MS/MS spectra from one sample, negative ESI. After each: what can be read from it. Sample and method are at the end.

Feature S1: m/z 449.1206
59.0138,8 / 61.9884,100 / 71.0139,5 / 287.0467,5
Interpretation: Precursor ion composition C20H21N2O10-; no structure assigned. CE 27.5.

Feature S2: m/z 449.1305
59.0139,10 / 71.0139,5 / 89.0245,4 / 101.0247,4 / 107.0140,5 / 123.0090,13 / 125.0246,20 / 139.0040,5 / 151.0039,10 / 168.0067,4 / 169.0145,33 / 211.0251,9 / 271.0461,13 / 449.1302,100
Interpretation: The ion is C18H25O13-. (p = 1.00). CE 27.5.

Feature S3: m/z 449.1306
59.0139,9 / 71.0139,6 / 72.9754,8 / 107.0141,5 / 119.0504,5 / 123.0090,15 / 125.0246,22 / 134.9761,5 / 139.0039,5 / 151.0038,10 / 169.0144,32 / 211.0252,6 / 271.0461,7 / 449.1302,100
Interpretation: The ion is C18H25O13-. (p = 1.00). CE 27.5.

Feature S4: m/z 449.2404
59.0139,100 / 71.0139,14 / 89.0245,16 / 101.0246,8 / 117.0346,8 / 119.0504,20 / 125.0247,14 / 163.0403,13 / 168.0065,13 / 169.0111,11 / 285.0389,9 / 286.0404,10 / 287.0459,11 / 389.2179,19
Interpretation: Likely formula C19H34O8 ([M+CH3COO]-, ion C21H37O10-). (p = 0.91). CE 27.5.

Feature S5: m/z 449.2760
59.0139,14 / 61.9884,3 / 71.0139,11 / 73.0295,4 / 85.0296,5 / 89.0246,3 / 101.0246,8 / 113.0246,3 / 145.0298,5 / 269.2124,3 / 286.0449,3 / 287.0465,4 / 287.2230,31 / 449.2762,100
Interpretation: The ion is C22H41O9-. (p = 1.00). CE 27.5.

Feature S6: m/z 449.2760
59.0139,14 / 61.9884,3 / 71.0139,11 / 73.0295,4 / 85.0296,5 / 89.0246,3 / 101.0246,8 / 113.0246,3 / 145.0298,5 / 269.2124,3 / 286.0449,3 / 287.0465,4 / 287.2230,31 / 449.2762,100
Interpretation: The ion is C22H41O9-. (p = 1.00). CE 27.5.

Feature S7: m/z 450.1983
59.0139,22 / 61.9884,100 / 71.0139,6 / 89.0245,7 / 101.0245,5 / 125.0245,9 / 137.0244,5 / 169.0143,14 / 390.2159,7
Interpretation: The ion is best explained as C19H32NO11-. CE 27.5.

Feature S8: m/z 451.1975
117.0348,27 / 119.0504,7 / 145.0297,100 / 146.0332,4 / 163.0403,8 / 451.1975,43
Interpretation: Likely formula C23H32O9 ([M-H]-, ion C23H31O9-). (p = 0.97). CE 27.5.

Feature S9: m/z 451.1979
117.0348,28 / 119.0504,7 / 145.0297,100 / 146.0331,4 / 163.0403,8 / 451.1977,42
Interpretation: Likely formula C23H32O9 ([M-H]-, ion C23H31O9-). (p = 0.97). CE 27.5.

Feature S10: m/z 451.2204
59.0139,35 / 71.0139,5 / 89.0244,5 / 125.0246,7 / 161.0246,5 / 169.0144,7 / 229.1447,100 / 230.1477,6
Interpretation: The ion is C20H35O11-. (p = 0.93). CE 27.5.

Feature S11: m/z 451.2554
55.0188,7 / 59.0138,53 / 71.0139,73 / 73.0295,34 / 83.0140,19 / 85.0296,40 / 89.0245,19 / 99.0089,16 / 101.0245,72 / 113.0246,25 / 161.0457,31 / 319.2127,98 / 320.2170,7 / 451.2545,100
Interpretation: The ion is C21H39O10-. (p = 1.00). CE 27.5.

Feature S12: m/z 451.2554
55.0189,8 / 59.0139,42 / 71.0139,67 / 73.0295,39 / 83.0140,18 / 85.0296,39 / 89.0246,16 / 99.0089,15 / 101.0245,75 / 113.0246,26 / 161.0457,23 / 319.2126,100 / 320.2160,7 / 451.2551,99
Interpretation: The ion is C21H39O10-. (p = 1.00). CE 27.5.

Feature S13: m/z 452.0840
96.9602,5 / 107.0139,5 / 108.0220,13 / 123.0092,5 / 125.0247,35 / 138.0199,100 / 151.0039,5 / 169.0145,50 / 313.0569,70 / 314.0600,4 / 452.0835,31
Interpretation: The ion is C19H18NO12-. (p = 0.99). CE 27.5.

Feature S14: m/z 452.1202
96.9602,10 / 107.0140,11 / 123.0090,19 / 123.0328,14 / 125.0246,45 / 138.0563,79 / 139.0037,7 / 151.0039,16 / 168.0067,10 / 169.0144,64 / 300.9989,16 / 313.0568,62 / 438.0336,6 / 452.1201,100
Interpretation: The ion is C20H22NO11-. (p = 0.97). CE 27.5.

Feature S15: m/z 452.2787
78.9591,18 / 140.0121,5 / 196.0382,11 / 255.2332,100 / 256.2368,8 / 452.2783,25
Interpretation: LPE 16:0, C21H44NO7P, [M-H]-; lysophosphatidylethanolamine by its class-specific fragments. CE 27.5.

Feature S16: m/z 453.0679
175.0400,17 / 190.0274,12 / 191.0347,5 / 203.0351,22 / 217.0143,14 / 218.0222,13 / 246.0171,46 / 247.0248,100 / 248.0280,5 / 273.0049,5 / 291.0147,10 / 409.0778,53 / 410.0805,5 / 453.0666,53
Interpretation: Likely formula C19H18O13 ([M-H]-, ion C19H17O13-). (p = 0.95). CE 27.5.

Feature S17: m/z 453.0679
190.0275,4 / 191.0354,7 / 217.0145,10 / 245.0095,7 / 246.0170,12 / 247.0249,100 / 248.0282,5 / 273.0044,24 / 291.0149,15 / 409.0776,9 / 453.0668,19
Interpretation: Likely formula C19H18O13 ([M-H]-, ion C19H17O13-). (p = 0.98). CE 27.5.

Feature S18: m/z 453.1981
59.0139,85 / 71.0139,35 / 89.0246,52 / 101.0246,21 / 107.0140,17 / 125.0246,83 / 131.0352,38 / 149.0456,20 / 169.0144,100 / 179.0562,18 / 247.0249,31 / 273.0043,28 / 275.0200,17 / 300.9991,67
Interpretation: The ion is C19H33O12-. (p = 0.93). CE 27.5.

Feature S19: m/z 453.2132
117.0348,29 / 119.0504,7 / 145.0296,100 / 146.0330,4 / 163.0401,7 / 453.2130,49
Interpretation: Likely formula C23H34O9 ([M-H]-, ion C23H33O9-). (p = 0.98). CE 27.5.

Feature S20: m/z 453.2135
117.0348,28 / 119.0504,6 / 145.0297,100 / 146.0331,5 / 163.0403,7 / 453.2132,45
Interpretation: Likely formula C23H34O9 ([M-H]-, ion C23H33O9-). (p = 0.98). CE 27.5.

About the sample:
Source given for the study: Punica granatum
Instrument: Q Exactive
Project: Reference metabolome of Punica granatum, several tissues, redundant spectra removed
